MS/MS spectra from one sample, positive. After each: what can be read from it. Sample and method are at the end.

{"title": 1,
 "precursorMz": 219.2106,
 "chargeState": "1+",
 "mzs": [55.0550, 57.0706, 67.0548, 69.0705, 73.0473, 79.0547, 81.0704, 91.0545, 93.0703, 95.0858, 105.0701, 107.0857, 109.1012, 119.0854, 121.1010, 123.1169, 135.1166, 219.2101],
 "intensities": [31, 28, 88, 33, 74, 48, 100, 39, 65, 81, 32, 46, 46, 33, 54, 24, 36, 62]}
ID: Composition C16H27+; not identified further. Eluted at 0.1 min.
Assigned peaks: 55.0550 = C4H7+; 57.0706 = C4H9+; 67.0548 = C5H7+; 69.0705 = C5H9+; 79.0547 = C6H7+; 81.0704 = C6H9+; 91.0545 = C7H7+; 93.0703 = C7H9+; 95.0858 = C7H11+; 105.0701 = C8H9+; 107.0857 = C8H11+; 109.1012 = C8H13+; 119.0854 = C9H11+; 121.1010 = C9H13+ loss of C7H14; 123.1169 = C9H15+ loss of C7H12; 135.1166 = C10H15+ loss of C6H12; 219.2101 = precursor

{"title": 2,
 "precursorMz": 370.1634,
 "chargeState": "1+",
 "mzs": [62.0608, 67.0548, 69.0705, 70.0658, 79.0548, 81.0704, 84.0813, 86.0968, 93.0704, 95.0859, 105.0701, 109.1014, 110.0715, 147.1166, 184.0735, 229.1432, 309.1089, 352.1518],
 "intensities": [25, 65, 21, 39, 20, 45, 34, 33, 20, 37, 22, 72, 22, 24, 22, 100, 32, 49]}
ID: Composition C14H29NO8P+; not identified further. Likely class: Glycerophospholipids. Eluted at 2.2 min.
Assigned peaks: 62.0608 = C2H8NO+; 67.0548 = C5H7+; 69.0705 = C5H9+; 70.0658 = C4H8N+; 79.0548 = C6H7+; 81.0704 = C6H9+; 84.0813 = C5H10N+; 86.0968 = C5H12N+; 93.0704 = C7H9+; 95.0859 = C7H11+; 105.0701 = C8H9+; 109.1014 = C8H13+; 147.1166 = C11H15+; 184.0735 = C5H15NO4P+; 229.1432 = C12H21O4+; 352.1518 = C14H27NO7P+ loss of H2O

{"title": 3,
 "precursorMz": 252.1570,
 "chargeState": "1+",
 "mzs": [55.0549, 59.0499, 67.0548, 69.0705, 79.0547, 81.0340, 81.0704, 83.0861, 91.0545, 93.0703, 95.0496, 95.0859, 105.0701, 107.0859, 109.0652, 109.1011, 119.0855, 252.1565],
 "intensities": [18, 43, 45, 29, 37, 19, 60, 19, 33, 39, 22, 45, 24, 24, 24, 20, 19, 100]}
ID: Composition C12H23NNaO3+; not identified further. This ion alone may not settle the call. Eluted at 2.5 min.
Assigned peaks: 55.0549 = C4H7+; 59.0499 = C3H7O+; 67.0548 = C5H7+; 69.0705 = C5H9+; 79.0547 = C6H7+; 81.0340 = C5H5O+; 81.0704 = C6H9+; 83.0861 = C6H11+; 91.0545 = C7H7+; 93.0703 = C7H9+; 95.0496 = C6H7O+; 95.0859 = C7H11+; 105.0701 = C8H9+; 107.0859 = C8H11+; 109.0652 = C7H9O+; 109.1011 = C8H13+; 119.0855 = C9H11+; 252.1565 = precursor

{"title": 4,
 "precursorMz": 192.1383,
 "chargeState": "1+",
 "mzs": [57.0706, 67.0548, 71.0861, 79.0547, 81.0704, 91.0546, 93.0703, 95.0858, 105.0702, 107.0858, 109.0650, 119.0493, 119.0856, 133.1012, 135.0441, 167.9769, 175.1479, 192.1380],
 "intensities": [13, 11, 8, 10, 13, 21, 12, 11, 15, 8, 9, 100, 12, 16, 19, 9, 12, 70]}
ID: Composition C12H18NO+; not identified further. Likely class: Benzene and substituted derivatives. Eluted at 2.6 min.
Assigned peaks: 57.0706 = C4H9+; 67.0548 = C5H7+; 71.0861 = C5H11+; 79.0547 = C6H7+; 81.0704 = C6H9+; 91.0546 = C7H7+; 93.0703 = C7H9+ loss of C5H9NO; 95.0858 = C7H11+ loss of C5H7NO; 105.0702 = C8H9+ loss of C4H9NO; 107.0858 = C8H11+ loss of C4H7NO; 109.0650 = C7H9O+ loss of C5H9N; 119.0493 = C8H7O+ loss of C4H11N; 119.0856 = C9H11+ loss of C3H7NO; 133.1012 = C10H13+ loss of C2H5NO; 192.1380 = precursor

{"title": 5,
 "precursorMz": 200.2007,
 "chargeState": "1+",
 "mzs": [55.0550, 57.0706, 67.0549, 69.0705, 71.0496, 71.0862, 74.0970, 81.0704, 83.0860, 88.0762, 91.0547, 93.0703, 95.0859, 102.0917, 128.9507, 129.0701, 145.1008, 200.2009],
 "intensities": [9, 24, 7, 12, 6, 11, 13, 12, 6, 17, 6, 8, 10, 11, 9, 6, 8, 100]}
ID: Composition C12H26NO+; not identified further. Eluted at 2.9 min.
Assigned peaks: 55.0550 = C4H7+; 57.0706 = C4H9+; 67.0549 = C5H7+; 69.0705 = C5H9+; 71.0496 = C4H7O+; 71.0862 = C5H11+; 81.0704 = C6H9+; 83.0860 = C6H11+; 93.0703 = C7H9+; 95.0859 = C7H11+; 200.2009 = precursor

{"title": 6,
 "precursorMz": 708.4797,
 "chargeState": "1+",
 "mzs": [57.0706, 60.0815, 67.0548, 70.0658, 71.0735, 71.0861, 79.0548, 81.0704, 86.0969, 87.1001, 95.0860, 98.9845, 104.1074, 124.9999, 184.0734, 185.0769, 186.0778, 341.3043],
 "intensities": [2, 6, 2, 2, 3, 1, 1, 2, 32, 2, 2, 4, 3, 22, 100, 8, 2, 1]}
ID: Composition C36H71NO10P+; not identified further. Likely class: Glycerophospholipids. Eluted at 3.2 min.
Assigned peaks: 60.0815 = C3H10N+; 86.0969 = C5H12N+; 124.9999 = C2H6O4P+; 184.0734 = C5H15NO4P+

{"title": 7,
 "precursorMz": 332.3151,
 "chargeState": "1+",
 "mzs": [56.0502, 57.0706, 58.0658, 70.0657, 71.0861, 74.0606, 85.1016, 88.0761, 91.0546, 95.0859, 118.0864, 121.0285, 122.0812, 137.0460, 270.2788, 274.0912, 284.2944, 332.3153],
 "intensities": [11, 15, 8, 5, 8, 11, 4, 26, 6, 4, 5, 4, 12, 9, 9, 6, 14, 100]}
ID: Precursor ion composition C19H42NO3+; no structure assigned. Eluted at 3.3 min.
Assigned peaks: 56.0502 = C3H6N+; 57.0706 = C4H9+; 58.0658 = C3H8N+; 70.0657 = C4H8N+; 71.0861 = C5H11+; 74.0606 = C3H8NO+; 85.1016 = C6H13+; 88.0761 = C4H10NO+; 91.0546 = C7H7+; 95.0859 = C7H11+; 118.0864 = C5H12NO2+; 122.0812 = C4H12NO3+; 270.2788 = C17H36NO+ loss of C2H6O2; 284.2944 = C18H38NO+ loss of CH4O2; 332.3153 = precursor

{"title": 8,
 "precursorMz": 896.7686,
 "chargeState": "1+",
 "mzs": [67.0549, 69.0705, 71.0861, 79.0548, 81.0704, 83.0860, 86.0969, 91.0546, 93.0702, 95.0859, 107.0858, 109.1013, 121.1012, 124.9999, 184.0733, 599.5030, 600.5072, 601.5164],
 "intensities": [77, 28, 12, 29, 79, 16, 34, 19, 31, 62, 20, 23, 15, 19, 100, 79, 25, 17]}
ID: Formula only (level 4): ion C57H102NO6+; adduct uncertain. Eluted at 4.0 min.
Assigned peaks: 67.0549 = C5H7+; 69.0705 = C5H9+; 71.0861 = C5H11+; 79.0548 = C6H7+; 81.0704 = C6H9+; 83.0860 = C6H11+; 86.0969 = C5H12N+; 91.0546 = C7H7+; 93.0702 = C7H9+; 95.0859 = C7H11+; 107.0858 = C8H11+; 109.1013 = C8H13+; 121.1012 = C9H13+; 184.0733 = C9H12O4+•; 599.5030 = C39H67O4+

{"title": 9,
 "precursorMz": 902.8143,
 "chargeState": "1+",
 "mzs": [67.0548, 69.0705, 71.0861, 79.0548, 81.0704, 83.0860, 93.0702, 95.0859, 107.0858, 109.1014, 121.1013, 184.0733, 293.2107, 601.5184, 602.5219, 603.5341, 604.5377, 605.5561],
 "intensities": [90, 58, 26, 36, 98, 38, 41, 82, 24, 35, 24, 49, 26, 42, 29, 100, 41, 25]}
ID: Level 4: C57H108NO6+. Eluted at 4.4 min.
Assigned peaks: 67.0548 = C5H7+; 69.0705 = C5H9+; 71.0861 = C5H11+; 79.0548 = C6H7+; 81.0704 = C6H9+; 83.0860 = C6H11+; 93.0702 = C7H9+; 95.0859 = C7H11+; 107.0858 = C8H11+; 109.1014 = C8H13+; 121.1013 = C9H13+; 184.0733 = C9H12O4+•; 293.2107 = C18H29O3+; 601.5184 = C39H69O4+; 603.5341 = C39H71O4+

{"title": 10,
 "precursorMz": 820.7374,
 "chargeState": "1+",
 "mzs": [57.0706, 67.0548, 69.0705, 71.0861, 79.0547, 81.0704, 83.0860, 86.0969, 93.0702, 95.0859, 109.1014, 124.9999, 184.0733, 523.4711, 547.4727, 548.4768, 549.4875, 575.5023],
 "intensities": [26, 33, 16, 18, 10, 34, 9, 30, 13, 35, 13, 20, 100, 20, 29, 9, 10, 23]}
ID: Level 4: C51H98NO6+. Eluted at 5.1 min.
Assigned peaks: 57.0706 = C4H9+; 67.0548 = C5H7+; 69.0705 = C5H9+; 71.0861 = C5H11+; 79.0547 = C6H7+; 81.0704 = C6H9+; 83.0860 = C6H11+; 86.0969 = C5H12N+; 93.0702 = C7H9+; 95.0859 = C7H11+; 109.1014 = C8H13+; 184.0733 = C9H12O4+•; 547.4727 = C35H63O4+; 549.4875 = C35H65O4+

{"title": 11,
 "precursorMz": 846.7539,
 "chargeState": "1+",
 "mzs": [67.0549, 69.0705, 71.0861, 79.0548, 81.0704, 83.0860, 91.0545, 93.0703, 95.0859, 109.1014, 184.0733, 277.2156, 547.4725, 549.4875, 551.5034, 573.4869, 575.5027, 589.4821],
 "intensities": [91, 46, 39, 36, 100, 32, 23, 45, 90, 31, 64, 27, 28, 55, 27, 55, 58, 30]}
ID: Formula only (level 4): ion C53H100NO6+; adduct uncertain. Eluted at 5.4 min.
Assigned peaks: 67.0549 = C5H7+; 69.0705 = C5H9+; 71.0861 = C5H11+; 79.0548 = C6H7+; 81.0704 = C6H9+; 83.0860 = C6H11+; 91.0545 = C7H7+; 93.0703 = C7H9+; 95.0859 = C7H11+; 109.1014 = C8H13+; 184.0733 = C9H12O4+•; 547.4725 = C35H63O4+; 549.4875 = C35H65O4+; 551.5034 = C35H67O4+; 573.4869 = C37H65O4+; 575.5027 = C37H67O4+; 589.4821 = C37H65O5+

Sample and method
Sample origin: Mus musculus
MS platform: Q Exactive
Extract: methanol-water (1:1)
Method: C8 column, positive mode, Q Exactive
Latitude and longitude as deposited: 35.19 N, 97.44 W
Material: heart slices
Title: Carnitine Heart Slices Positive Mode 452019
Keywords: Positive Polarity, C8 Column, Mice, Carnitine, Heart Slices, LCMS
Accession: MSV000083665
